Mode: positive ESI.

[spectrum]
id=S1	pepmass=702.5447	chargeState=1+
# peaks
702.5436,1000 C39H77NO7P+ (precursor)
339.2900,534 C21H39O3+
364.2621,249
561.5245,217 C37H69O3+ loss of C2H8NO4P
313.2744,206 C19H37O3+
264.2687,182 C18H34N+
390.2773,118 C20H41NO4P+
282.2796,43 C18H36NO+
462.2982,40 C23H45NO6P+
252.2686,33 C17H34N+
534.5248,27 C35H68NO2+ loss of C4H9O5P
684.5325,27 C39H75NO6P+ loss of H2O
279.2686,23 C19H35O+
266.2847,16
Call: Ion formula C39H77NO7P+; adduct and structure open. Likely class: Glycerophospholipids. Elutes at 7.0 min.

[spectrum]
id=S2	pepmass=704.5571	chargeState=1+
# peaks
563.5411,1000 C37H71O3+ loss of C2H8NO4P
704.5604,888 C39H79NO7P+ (precursor)
574.5139,113
536.5332,41
Call: Ion formula C39H79NO7P+; adduct and structure open. Likely class: Glycerophospholipids. Elutes at 7.1 min.

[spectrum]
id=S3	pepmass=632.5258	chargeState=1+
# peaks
313.2734,1000 C19H37O3+
632.5243,761 C39H70NO5+ (precursor)
615.4955,278 C39H67O5+ loss of NH3
359.2576,200 C23H35O3+
285.2225,190 C20H29O+
597.4833,177
267.2107,135 C20H27+
201.1632,103 C15H21+
187.1472,33
131.0857,32
199.1487,29
145.1017,26
211.1493,25
185.1313,24
Call: DG 16:0_20:5, C39H66O5, [M+NH4]+; diacylglycerol by its class-specific fragments. Elutes at 7.2 min.

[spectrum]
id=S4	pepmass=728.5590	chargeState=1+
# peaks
579.5367,1000
728.5614,525 C41H79NO7P+ (precursor)
337.2738,124 C21H37O3+
339.2903,107 C21H39O3+
587.5423,72 C39H71O3+ loss of C2H8NO4P
392.2937,62
390.2769,51
253.2530,29
365.3054,27
327.2906,25
296.2965,24
720.5522,21
Call: Lipid PE O-36:3 (C41H78NO7P, [M+H]+); chains and positions are not fixed. Elutes at 7.2 min.

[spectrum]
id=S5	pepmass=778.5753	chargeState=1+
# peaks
637.5564,1000 C43H73O3+ loss of C2H8NO4P
778.5762,759 C45H81NO7P+ (precursor)
387.2904,121 C25H39O3+
392.2939,58
728.5627,29
Call: Ion formula C45H81NO7P+; adduct and structure open. Likely class: Glycerophospholipids. Elutes at 7.2 min.

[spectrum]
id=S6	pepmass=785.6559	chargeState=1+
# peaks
785.6516,1000 C45H90N2O6P+ (precursor)
184.0730,292 C5H15NO4P+
774.5433,156
731.4995,41
633.5227,13 C36H74O6P+ loss of C9H16N2
767.6413,12 C45H88N2O5P+ loss of H2O
783.1470,7
Call: Fragments are those of a sphingomyelin. Mass fits SM 40:2;O2, C45H89N2O6P, as [M+H]+. Only the total of carbons and double bonds is known. Elutes at 7.2 min.

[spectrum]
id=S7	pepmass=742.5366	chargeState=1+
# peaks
579.5352,1000 C37H71O4+ loss of C2H7NNaO4P
742.5377,965 C39H78NNaO8P+ (precursor)
515.4151,315
694.5397,140 C37H77NO8P+ loss of C2HNa
329.2131,111
532.4402,73
164.0076,66 C2H8NNaO4P+
699.4899,59 C37H73NaO8P+ loss of C2H5N
601.5106,57
627.5356,31
Call: Lipid PE 34:0 (C39H78NO8P, [M+Na]+); chains and positions are not fixed. Elutes at 7.3 min.

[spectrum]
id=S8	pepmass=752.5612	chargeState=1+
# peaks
752.5579,1000 C43H79NO7P+ (precursor)
361.2731,584 C23H37O3+
392.2919,432 C20H43NO4P+
611.5394,271 C41H71O3+ loss of C2H8NO4P
742.5378,85
484.2826,77 C25H43NO6P+
579.5355,50 C37H71O4+ loss of C6H8NO3P
734.5488,39 C43H77NO6P+ loss of H2O
307.3004,33 C21H39O+
203.1791,29 C15H23+
269.2257,27 C20H29+
294.3156,26 C20H40N+
466.3282,22
750.1581,20
Call: Lipid PE O-38:5 (C43H78NO7P, [M+H]+); chains and positions are not fixed. Elutes at 7.3 min.

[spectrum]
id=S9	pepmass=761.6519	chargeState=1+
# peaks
752.5617,1000
184.0730,942 C5H15NO4P+
361.2749,858
392.2938,491
611.5410,273
294.3152,89 C20H40N+
185.0760,81
307.2980,78 C21H39O+
203.1789,48 C15H23+
734.5513,44
269.2253,41 C20H29+
484.2825,38
466.3298,29
330.2804,20
Call: [M+H]+ of SM 38:0;O2, C43H89N2O6P (rule-based lipid annotation). Elutes at 7.3 min.

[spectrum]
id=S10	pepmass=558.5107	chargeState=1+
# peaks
523.4686,1000 C33H63O4+ loss of H2O + NH3
313.2740,545 C19H37O3+
285.2429,501 C17H33O3+
301.1400,437
558.5089,221 C33H68NO5+ (precursor)
449.3379,162
478.3908,110
366.2592,62
541.3954,43
541.4938,41
211.2062,27
257.2454,20
Call: diacylglycerol; DG 14:0_16:0; C33H64O5; [M+NH4]+. Elutes at 7.3 min.

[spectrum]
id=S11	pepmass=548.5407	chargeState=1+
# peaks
548.5405,1000 C36H70NO2+ (precursor)
264.2686,713 C18H34N+
282.2794,114 C18H36NO+
149.0233,109
530.5300,105 C36H68NO+ loss of H2O
252.2682,75 C17H34N+
391.2845,39
518.5280,32 C35H68NO+ loss of CH2O
284.2943,17
Call: Ion formula C36H70NO2+; adduct and structure open. Likely class: Sphingolipids. Elutes at 7.3 min.

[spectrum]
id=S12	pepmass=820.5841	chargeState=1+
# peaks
820.5865,1000 C47H83NO8P+ (precursor)
663.4960,857 C36H72O8P+ loss of C11H11N
679.5658,741 C45H75O4+ loss of C2H8NO4P
762.6002,157
799.6072,97
799.6692,53
184.0731,40
Call: Level 3: PE 42:6 | C47H82NO8P | [M+H]+. Elutes at 7.4 min.

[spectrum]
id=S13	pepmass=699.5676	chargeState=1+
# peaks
589.5354,1000 C42H69O+ loss of CH6N2O4
699.5673,891 C43H75N2O5+ (precursor)
679.4673,584
59.0623,292
653.6494,112
679.3604,57
601.5227,37
579.5333,33
Call: Ion formula C43H75N2O5+; adduct and structure open. This ion alone may not settle the call. Elutes at 7.4 min.

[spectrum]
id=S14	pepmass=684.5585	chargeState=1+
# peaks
639.4958,1000 C41H67O5+ loss of C2H7N
684.5550,620 C43H74NO5+ (precursor)
339.2888,538 C21H39O3+
675.5666,331
667.5319,117 C43H71O5+ loss of NH3
649.5192,101 C43H69O4+ loss of H2O + NH3
385.2728,94 C25H37O3+
311.2370,72 C22H31O+
293.2251,38
Call: Lipid: DG 18:1_22:6 (C43H70O5, [M+NH4]+). Elutes at 7.5 min.

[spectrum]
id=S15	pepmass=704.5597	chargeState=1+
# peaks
704.5602,1000 C39H79NO7P+ (precursor)
313.2744,492 C19H37O3+
392.2936,296 C20H43NO4P+
563.5409,167 C37H71O3+ loss of C2H8NO4P
650.6215,88
655.4720,56
614.5524,43
436.2831,40 C21H43NO6P+
617.5157,32
307.3005,29 C21H39O+
686.5490,25 C39H77NO6P+ loss of H2O
294.3160,16
Call: Ion formula C39H79NO7P+; adduct and structure open. Likely class: Glycerophospholipids. Elutes at 7.5 min.

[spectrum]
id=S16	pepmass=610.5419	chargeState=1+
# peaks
575.5005,1000 C37H67O4+ loss of H2O + NH3
574.5534,915
313.2725,814 C19H37O3+
610.5372,774 C37H72NO5+ (precursor)
337.2722,715 C21H37O3+
262.2518,501 C18H32N+
279.1595,183 C16H23O4+
149.0223,90 C8H5O3+
593.5127,83 C37H69O5+ loss of NH3
280.2628,77 C18H34NO+
205.0838,69
263.2363,62 C18H31O+
556.5430,61
339.2888,45 C21H39O3+
Call: Ion formula C37H72NO5+; adduct and structure open. Likely class: Glycerolipids. Elutes at 7.6 min.

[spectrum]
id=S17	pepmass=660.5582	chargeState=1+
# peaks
660.5568,1000 C41H74NO5+ (precursor)
339.2898,836 C21H39O3+
615.5230,380 C39H69NO4+•
643.5310,363 C41H71O5+ loss of NH3
361.2749,196 C23H37O3+
287.2372,175 C20H31O+
625.5182,160 C41H69O4+ loss of H2O + NH3
575.5026,136 C37H67O4+ loss of C4H7NO
313.2716,121 C19H37O3+
269.2261,87 C20H29+
610.5398,77 C37H72NO5+ loss of C4H2
203.1792,65 C15H23+
574.5560,53 C38H72NO2+ loss of C3H2O3
337.2747,46 C21H37O3+
Call: Ion formula C41H74NO5+; adduct and structure open. Likely class: Glycerolipids. Elutes at 7.6 min.

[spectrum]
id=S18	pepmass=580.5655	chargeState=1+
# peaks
562.5517,1000
565.5585,393
264.2676,389 C18H34N+
302.1412,263
151.0280,243
301.1433,232
150.0256,188
282.2790,185 C18H36NO+
149.0229,136
310.3098,127 C20H40NO+
281.1608,103
207.0921,90
309.3238,68
250.2532,57 C17H32N+
Call: Level 3: Cer 18:1;O2/19:0 | C37H73NO3 | [M+H]+. Elutes at 7.7 min.

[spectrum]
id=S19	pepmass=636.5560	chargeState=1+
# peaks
264.2689,1000 C18H34N+
552.5355,826 C35H70NO3+ loss of C4H4O2
636.5537,826 C39H74NO5+ (precursor)
313.2734,663 C19H37O3+
601.5198,639 C39H69O4+ loss of H2O + NH3
363.2903,492 C23H39O3+
534.5220,481 C35H68NO2+ loss of C4H6O3
619.5293,387 C39H71O5+ loss of NH3
282.2770,251
289.2523,179 C20H33O+
449.3380,173
301.1402,120
552.6396,69
271.2408,60 C20H31+
Call: Ion formula C39H74NO5+; adduct and structure open. Likely class: Glycerolipids. Elutes at 7.7 min.

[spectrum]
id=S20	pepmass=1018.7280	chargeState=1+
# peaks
1018.7283,1000 C62H101NO8P+ (precursor)
184.0720,186 C9H12O4+•
1015.4811,93
918.7045,26
1014.7088,19
708.4965,13
842.6750,12
124.9993,11 C2H6O4P+
184.9603,7
550.3300,6
Call: Ion formula C62H101NO8P+; adduct and structure open. Likely class: Glycerophospholipids. Elutes at 7.8 min.

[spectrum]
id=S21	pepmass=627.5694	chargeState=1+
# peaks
313.2748,1000 C19H37O3+
551.5039,953 C35H67O4+ loss of C2H8N2O
586.5386,194 C35H72NO5+ loss of C2H3N
239.2373,34
569.5099,31
257.2480,25
Call: Ion formula C37H75N2O5+; adduct and structure open. This ion alone may not settle the call. Elutes at 7.8 min.

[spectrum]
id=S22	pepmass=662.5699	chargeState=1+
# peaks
551.5017,1000 C35H67O4+ loss of C6H9NO
313.2722,667 C19H37O3+
586.5396,178 C35H72NO5+ loss of C6H4
648.5026,131
662.5690,117 C41H76NO5+ (precursor)
627.5304,83
327.2876,58 C20H39O3+
339.2859,44
648.5606,42
645.5530,40
645.5316,37
239.2379,36
631.5356,31
569.5263,30
Call: [M+NH4]+ of DG 16:0_22:4, C41H72O5 (rule-based lipid annotation). Elutes at 7.8 min.

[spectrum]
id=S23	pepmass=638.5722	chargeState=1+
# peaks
603.5372,1000 C39H71O4+ loss of H2O + NH3
638.5736,808 C39H76NO5+ (precursor)
627.5363,780
341.3055,723 C21H41O3+
540.5349,576 C34H70NO3+ loss of C5H6O2
337.2742,492 C21H37O3+
602.5878,383
339.2907,126 C21H39O3+
262.2528,105 C18H32N+
313.2733,85 C19H37O3+
621.5463,81 C39H73O5+ loss of NH3
621.3101,81
627.6084,79
365.3051,55 C23H41O3+
Call: Ion formula C39H76NO5+; adduct and structure open. Likely class: Glycerolipids. Elutes at 8.1 min.

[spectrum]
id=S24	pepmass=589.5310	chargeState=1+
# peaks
475.4150,1000 C31H55O3+ loss of C6H14N2
419.3505,927 C27H47O3+ loss of C10H22N2
548.5060,651 C35H66NO3+ loss of C2H3N
589.5307,202 C37H69N2O3+ (precursor)
149.0598,157 C9H9O2+
531.4753,104 C35H63O3+ loss of C2H6N2
59.0622,92
167.0686,82
163.1109,44 C11H15O+
219.1748,32
205.1214,23
Call: Ion formula C37H69N2O3+; adduct and structure open. This ion alone may not settle the call. Elutes at 8.2 min.

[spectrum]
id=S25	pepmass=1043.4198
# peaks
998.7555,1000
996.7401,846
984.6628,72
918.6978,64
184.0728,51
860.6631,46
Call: Unassigned. Elutes at 8.3 min.

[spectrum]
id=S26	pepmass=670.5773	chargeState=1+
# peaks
385.2748,1000 C25H37O3+
635.5071,112
653.5536,91
268.2996,65 C18H38N+
617.6044,23
Call: Ion C43H76NO4+, likely [M+NH4]+ of C43H72O4; structure open. Likely class: Glycerolipids. Elutes at 8.3 min.

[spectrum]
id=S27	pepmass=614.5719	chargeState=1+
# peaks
579.5363,1000 C37H71O4+ loss of H2O + NH3
605.6047,208
313.2747,155 C19H37O3+
614.5728,146 C37H76NO5+ (precursor)
341.3058,145 C21H41O3+
264.2698,32
265.2722,29
605.3193,23
597.5490,23
327.2899,22
Call: Best ion formula, uncertain: C37H76NO5+. Elutes at 8.4 min.

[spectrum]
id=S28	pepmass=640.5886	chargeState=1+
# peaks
605.5532,1000
619.5307,698
640.5904,662 C39H78NO5+ (precursor)
339.2903,615 C21H39O3+
341.3060,607 C21H41O3+
579.5376,235
623.5639,123
313.2726,51 C19H37O3+
367.3217,43 C23H43O3+
614.5757,25
Call: diacylglycerol; DG 18:0_18:1; C39H74O5; [M+NH4]+. Elutes at 8.4 min.

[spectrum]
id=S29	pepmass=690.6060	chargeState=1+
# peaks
605.5522,1000
341.3051,462 C21H41O3+
655.5726,334
640.5931,332
339.2906,329 C21H39O3+
655.6368,243
690.6082,212 C43H80NO5+ (precursor)
619.5306,187 C39H71O5+ loss of C4H9N
673.5856,105
389.3066,62 C25H41O3+
623.5545,62
311.2359,43 C22H31O+
315.2694,38
637.6504,32
Call: Ion formula C43H80NO5+; adduct and structure open. Likely class: Glycerolipids. Elutes at 8.4 min.

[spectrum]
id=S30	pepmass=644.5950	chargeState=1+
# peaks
644.5959,1000 C40H79NNaO3+ (precursor)
604.6038,256 C40H78NO2+ loss of HNaO
264.2688,134 C18H34N+
622.6129,53
586.5894,34
282.2791,19 C18H36NO+
252.2689,12 C17H34N+
574.5898,9
292.2987,8
642.5399,6
Call: Ion C40H79NNaO3+, likely [M+Na]+ of C40H79NO3; structure open. Likely class: Sphingolipids. Elutes at 8.4 min.

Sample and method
Species: Mus musculus
Run details: sex: female; material: retinal tissue; genotype: ABCA1/ABCG1 double knockout, RPE specific (Tyrosinase Cre); time: 1 year old; method: QTOF positive mode
Data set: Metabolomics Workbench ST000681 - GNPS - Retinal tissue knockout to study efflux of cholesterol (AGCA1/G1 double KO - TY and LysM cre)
